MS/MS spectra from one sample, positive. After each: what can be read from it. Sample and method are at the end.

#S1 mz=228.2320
69.0697:1[C5H9+ (loss of C9H21NO)] 71.0862:1[C5H11+ (loss of C9H19NO)] 74.0598:3[C3H8NO+ (loss of C11H22)] 79.0550:1[C6H7+ (loss of C8H23NO)] 81.0723:1 83.0871:1 85.0990:1 88.0748:9[C4H10NO+ (loss of C10H20)] 89.0758:1 95.0855:2[C7H11+ (loss of C7H19NO)] 97.0638:1 100.1185:1 102.0911:10[C5H12NO+ (loss of C9H18)] 116.1069:5[C6H14NO+ (loss of C8H16)] 125.0962:1[C8H13O+ (loss of C6H17N)] 130.1226:3[C7H16NO+ (loss of C7H14)] 135.1146:1 144.1375:3[C8H18NO+ (loss of C6H12)] 148.0875:1 149.1315:1 158.1514:1 172.1696:2[C10H22NO+ (loss of C4H8)] 186.1847:1[C11H24NO+ (loss of C3H6)] 228.2317:100[C14H30NO+ precursor]
What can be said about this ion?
C14H30NO+; most likely C14H29NO as [M+H]+. No structure assigned. tR 7.1 min.
Chance of each structure for C14H29NO [M+H]+: Tetradecanamide, CCCCCCCCCCCCCC(N)=O (30%); NN-Dimethyllauramide, CCCCCCCCCCCC(=O)N(C)C (9%); other (61%)

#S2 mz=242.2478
88.0754:13[C4H10NO+ (loss of C11H22)] 100.0767:6[C5H10NO+ (loss of C10H22)] 102.0941:11 158.1522:5 242.2482:100[C15H32NO+ precursor]
Which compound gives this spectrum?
C15H32NO+; most likely C15H31NO as [M+H]+. No structure assigned. tR 7.4 min.
Chance of each structure for C15H31NO [M+H]+: Pentadecanamide, CCCCCCCCCCCCCCC(N)=O (40%); N-hexylnonanamide, CCCCCCCCC(=O)NCCCCCC (10%); N-tridecylacetamide, CCCCCCCCCCCCCNC(C)=O (8%); N-undecylbutanamide, CCCCCCCCCCCNC(=O)CCC (4%); other (38%)

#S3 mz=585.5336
133.0847:3 200.9531:2 304.2615:100[C18H35NNaO+] 305.2654:26 306.2633:2 515.3206:8 515.8182:8 558.0157:4 582.3596:1 583.3953:6 583.8936:5
What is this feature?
The ion is C36H70N2NaO2+. Another ion of the same compound would help confirm this. tR 8.0 min.

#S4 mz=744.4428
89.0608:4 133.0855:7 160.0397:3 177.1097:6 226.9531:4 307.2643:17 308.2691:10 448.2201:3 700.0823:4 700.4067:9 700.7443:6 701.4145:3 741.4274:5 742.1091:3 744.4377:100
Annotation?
No confident match or formula. tR 6.4 min.

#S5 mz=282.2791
67.0549:12[C5H7+] 69.0704:55[C5H9+] 71.0864:14[C5H11+] 79.0545:25[C6H7+] 81.0701:45[C6H9+] 83.0497:12[C5H7O+ (loss of C13H29N)] 83.0857:100[C6H11+ (loss of C12H25NO)] 86.0604:26[C4H8NO+ (loss of C14H28)] 91.0544:11[C7H7+ (loss of C11H29NO)] 93.0698:54[C7H9+ (loss of C11H27NO)] 95.0857:66[C7H11+ (loss of C11H25NO)] 97.0650:51[C6H9O+ (loss of C12H27N)] 97.1011:82[C7H13+ (loss of C11H23NO)] 100.0755:51[C5H10NO+ (loss of C13H26)] 100.1119:10[C6H14N+ (loss of C12H22O)] 107.0856:56[C8H11+ (loss of C10H25NO)] 109.1013:38[C8H13+ (loss of C10H23NO)] 111.0803:46[C7H11O+ (loss of C11H25N)] 111.1169:22[C8H15+ (loss of C10H21NO)] 114.0910:43[C6H12NO+ (loss of C12H24)] 121.1011:65[C9H13+ (loss of C9H23NO)] 123.1166:14[C9H15+ (loss of C9H21NO)] 125.0957:32[C8H13O+ (loss of C10H23N)] 128.1068:26[C7H14NO+ (loss of C11H22)] 135.1165:77[C10H15+ (loss of C8H21NO)] 139.1110:24[C9H15O+ (loss of C9H21N)] 142.1218:14[C8H16NO+ (loss of C10H20)] 149.1324:45[C11H17+ (loss of C7H19NO)] 153.1270:12[C10H17O+ (loss of C8H19N)] 163.1482:26 177.1638:12 191.1788:10 240.2682:44[C16H34N+ (loss of C2H2O)] 247.2422:28[C18H31+ (loss of H2O + NH3)] 265.2520:20[C18H33O+ (loss of NH3)] 282.2789:37[C18H36NO+ precursor]
Which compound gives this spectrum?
The ion is C18H36NO+. tR 8.0 min.

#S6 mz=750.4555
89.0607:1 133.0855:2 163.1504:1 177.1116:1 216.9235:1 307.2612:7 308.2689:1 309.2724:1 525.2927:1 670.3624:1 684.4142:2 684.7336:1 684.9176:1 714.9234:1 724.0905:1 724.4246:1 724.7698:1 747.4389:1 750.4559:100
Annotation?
Unassigned. tR 7.6 min.

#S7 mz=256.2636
71.0870:1 74.0607:1[C3H8NO+ (loss of C13H26)] 83.0861:2[C6H11+ (loss of C10H23NO)] 85.1009:1[C6H13+ (loss of C10H21NO)] 88.0760:12[C4H10NO+ (loss of C12H24)] 89.0784:1 95.0858:1 97.0640:1 97.1029:1 100.0760:1[C5H10NO+ (loss of C11H24)] 102.0913:10[C5H12NO+ (loss of C11H22)] 114.0912:1 116.1066:4[C6H14NO+ (loss of C10H20)] 130.1221:2[C7H16NO+ (loss of C9H18)] 144.1383:1[C8H18NO+ (loss of C8H16)] 158.1535:2[C9H20NO+ (loss of C7H14)] 172.1690:2[C10H22NO+ (loss of C6H12)] 186.1852:1[C11H24NO+ (loss of C5H10)] 200.2007:1 214.2176:1 256.2632:100[C16H34NO+ precursor]
What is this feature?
Tentative: Palmitamide (C16H33NO, [M+H]+), CCCCCCCCCCCCCCCC(N)=O, or a close isomer. Chain, branch and double-bond positions are not determined. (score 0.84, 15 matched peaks). tR 7.8 min.

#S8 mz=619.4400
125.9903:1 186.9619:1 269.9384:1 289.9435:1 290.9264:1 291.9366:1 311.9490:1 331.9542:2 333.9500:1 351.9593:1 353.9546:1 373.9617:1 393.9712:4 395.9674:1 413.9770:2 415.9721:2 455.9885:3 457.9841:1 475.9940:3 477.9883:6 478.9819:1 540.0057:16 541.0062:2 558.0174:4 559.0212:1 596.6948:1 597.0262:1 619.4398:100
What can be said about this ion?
Not annotated. tR 7.8 min.

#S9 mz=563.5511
83.0856:6[C6H11+] 95.0856:5[C7H11+] 97.0650:2 97.1011:10[C7H13+] 100.0757:5[C5H10NO+] 109.1012:5[C8H13+] 111.0806:4[C7H11O+] 111.1167:7[C8H15+] 114.0914:7[C6H12NO+] 121.1010:6[C9H13+] 123.1165:3 125.0960:4[C8H13O+] 125.1323:3 128.1070:7[C7H14NO+] 135.1167:10[C10H15+] 137.1320:3 139.1117:4 142.1227:5[C8H16NO+] 149.1322:8[C11H17+] 151.1479:2 153.1273:3 156.1382:4[C9H18NO+] 163.1477:6[C12H19+] 170.1535:4 177.1631:4 184.1693:3 191.1790:4 198.1857:3 212.2012:3 226.2157:3 247.2418:26[C18H31+] 248.2450:5 265.2524:25[C18H33O+] 266.2555:5 282.2790:100[C18H36NO+] 283.2822:21
Identity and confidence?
The ion is C36H71N2O2+. tR 8.0 min.

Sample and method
Source given for the study: Marine Sediment
MS platform: impact
Study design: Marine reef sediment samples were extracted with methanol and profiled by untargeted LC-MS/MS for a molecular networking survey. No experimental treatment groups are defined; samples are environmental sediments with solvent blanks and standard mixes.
Run details: method: C18 RP-UHPLC, positive mode, Bruker maXis Impact; extract: 50% methanol; material: marine reef sediment
Study: SEED Sediment Samples Dec 2018
Keywords: Marine Sediment, Reef, Soil
